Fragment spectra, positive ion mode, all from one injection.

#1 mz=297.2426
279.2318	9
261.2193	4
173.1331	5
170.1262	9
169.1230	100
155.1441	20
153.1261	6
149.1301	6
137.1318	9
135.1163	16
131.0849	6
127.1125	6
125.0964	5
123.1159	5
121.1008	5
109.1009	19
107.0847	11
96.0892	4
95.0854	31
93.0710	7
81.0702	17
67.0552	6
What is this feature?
Fragments: 169.1230 C10H17O2+, 109.1009 C8H13+, 95.0854 C7H11+, 81.0702 C6H9+. Composition C18H33O3+; not identified further. Estimated probability 1.00. Elutes at 452 s.

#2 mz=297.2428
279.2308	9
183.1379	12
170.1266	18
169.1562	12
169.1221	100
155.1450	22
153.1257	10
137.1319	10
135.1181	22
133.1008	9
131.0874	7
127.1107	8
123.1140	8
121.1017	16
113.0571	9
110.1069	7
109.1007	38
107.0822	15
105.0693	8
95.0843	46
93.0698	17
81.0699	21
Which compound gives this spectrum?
Composition C18H33O3+; not identified further. Estimated probability 1.00. Elutes at 453 s.

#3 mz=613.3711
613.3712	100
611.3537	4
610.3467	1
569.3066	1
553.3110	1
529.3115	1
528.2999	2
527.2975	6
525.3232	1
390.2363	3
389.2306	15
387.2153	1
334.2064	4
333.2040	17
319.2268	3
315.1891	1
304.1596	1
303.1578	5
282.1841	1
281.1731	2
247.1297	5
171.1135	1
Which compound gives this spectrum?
Fragments: 569.3066 C31H46NaO8+, 333.2040 C18H30NaO4+, 319.2268 C20H31O3+, 303.1578 C18H23O4+, 281.1731 C14H26NaO4+, 247.1297 C13H20NaO3+. C34H54NaO8+; most likely C34H54O8 as [M+Na]+. No structure assigned. Estimated probability 0.97. Elutes at 459 s.

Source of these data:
Source given for the study: food metagenome
Acquired on: maXis
Preparation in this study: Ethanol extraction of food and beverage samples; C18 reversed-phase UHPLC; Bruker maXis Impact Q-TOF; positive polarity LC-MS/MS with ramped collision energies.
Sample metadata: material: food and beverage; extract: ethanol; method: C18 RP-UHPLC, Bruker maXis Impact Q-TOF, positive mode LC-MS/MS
Data set: Global Foodomics dataset 3500
MassIVE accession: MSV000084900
